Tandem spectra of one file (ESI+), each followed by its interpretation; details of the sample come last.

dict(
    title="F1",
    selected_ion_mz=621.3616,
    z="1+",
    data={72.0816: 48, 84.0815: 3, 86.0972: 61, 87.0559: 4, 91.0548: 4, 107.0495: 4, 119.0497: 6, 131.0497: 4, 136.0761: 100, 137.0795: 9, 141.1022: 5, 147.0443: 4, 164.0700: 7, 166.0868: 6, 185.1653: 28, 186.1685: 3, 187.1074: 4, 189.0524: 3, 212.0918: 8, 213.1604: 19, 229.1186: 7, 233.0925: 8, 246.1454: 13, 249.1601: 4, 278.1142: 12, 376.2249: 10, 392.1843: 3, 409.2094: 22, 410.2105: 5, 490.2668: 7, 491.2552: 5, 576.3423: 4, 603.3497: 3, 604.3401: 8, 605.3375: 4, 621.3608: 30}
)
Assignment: Likely formula C30H48N6O8 ([M+H]+, ion C30H49N6O8+). Estimated probability 1.00. RT = 630 s

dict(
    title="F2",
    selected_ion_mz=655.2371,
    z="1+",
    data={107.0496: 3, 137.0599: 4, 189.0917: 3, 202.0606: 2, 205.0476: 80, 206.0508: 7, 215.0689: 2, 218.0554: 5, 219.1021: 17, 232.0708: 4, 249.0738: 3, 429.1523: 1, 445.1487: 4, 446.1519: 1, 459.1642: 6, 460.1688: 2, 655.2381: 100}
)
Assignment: Likely formula C32H40O13 ([M+Na]+, ion C32H40NaO13+). Estimated probability 0.99. RT = 627 s

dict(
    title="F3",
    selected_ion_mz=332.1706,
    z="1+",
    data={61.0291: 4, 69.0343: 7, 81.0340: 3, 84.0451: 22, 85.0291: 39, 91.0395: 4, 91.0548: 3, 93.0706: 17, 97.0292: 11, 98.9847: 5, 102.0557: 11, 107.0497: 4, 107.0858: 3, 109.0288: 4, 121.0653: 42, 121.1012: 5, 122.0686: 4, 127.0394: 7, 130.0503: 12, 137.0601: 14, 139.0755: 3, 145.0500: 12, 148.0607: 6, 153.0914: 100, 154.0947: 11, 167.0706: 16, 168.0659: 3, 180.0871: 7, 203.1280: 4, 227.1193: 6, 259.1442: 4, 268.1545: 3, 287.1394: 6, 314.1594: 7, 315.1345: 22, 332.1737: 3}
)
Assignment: The ion is C15H26NO7+. Estimated probability 1.00. RT = 633 s

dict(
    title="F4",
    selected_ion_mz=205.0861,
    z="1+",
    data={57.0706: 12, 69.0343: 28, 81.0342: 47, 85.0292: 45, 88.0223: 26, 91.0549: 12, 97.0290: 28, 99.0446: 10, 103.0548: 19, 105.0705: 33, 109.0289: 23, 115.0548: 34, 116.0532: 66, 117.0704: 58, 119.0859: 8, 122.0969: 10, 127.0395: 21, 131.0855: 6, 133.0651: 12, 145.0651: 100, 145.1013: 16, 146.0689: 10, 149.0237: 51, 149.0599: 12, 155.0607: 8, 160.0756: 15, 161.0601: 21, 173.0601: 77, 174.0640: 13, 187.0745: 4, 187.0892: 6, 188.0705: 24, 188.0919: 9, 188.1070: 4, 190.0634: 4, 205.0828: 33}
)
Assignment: The ion is C12H13O3+. Estimated probability 1.00. RT = 633 s

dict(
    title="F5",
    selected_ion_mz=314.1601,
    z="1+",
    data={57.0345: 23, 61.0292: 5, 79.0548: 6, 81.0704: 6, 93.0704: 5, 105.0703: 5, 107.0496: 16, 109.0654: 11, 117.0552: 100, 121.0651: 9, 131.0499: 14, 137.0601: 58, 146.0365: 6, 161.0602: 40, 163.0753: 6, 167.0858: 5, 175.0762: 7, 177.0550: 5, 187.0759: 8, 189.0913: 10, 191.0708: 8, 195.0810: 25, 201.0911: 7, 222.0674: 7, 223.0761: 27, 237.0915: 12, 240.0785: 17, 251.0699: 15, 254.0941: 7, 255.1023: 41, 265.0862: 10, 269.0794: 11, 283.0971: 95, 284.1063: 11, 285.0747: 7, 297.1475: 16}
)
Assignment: Likely formula C15H20O6 ([M+NH4]+, ion C15H24NO6+). Estimated probability 0.96. RT = 630 s.
Possible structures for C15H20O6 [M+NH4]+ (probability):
- COc1cc(C=CCO)ccc1OC(CO)COC(C)=O (in silico): 0.12
- something else: 0.88

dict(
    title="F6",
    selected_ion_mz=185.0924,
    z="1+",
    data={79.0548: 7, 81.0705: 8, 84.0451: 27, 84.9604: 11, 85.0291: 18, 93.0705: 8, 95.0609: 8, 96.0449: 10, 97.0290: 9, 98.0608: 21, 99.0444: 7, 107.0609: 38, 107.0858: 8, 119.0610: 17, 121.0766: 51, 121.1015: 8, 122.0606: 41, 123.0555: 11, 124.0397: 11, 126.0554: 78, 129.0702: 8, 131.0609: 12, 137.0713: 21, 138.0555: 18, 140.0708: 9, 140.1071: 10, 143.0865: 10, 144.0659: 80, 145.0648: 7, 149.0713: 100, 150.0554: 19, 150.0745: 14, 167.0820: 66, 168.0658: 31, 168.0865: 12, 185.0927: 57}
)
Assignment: The ion is C8H13N2O3+. Estimated probability 0.99. RT = 632 s

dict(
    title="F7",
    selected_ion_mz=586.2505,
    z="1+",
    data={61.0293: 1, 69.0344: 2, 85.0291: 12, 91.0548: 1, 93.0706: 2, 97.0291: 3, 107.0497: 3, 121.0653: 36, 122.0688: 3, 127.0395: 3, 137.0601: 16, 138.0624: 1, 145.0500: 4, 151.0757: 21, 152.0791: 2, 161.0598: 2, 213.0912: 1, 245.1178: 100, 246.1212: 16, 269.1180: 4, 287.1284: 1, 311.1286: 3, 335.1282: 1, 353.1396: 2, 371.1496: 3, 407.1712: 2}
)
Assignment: Likely formula C27H36O13 ([M+NH4]+, ion C27H40NO13+). Class: Stilbenes. Estimated probability 1.00. RT = 627 s

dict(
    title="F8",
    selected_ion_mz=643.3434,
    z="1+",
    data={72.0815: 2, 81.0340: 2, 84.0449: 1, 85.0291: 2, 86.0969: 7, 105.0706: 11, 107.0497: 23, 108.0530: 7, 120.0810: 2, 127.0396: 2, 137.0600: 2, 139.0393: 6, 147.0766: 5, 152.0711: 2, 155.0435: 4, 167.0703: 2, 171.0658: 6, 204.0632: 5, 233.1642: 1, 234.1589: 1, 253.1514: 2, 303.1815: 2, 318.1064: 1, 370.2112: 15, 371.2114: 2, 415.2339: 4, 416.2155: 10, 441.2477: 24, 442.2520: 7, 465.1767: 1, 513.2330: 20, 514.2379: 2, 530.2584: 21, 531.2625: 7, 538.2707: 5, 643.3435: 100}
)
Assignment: Likely formula C30H48N6O8 ([M+Na]+, ion C30H48N6NaO8+). This ion alone may not settle the call. Estimated probability 0.93. RT = 631 s

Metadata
Sample origin: Cyrtopodium glutiniferum
Instrument: Q Exactive Plus
Preparation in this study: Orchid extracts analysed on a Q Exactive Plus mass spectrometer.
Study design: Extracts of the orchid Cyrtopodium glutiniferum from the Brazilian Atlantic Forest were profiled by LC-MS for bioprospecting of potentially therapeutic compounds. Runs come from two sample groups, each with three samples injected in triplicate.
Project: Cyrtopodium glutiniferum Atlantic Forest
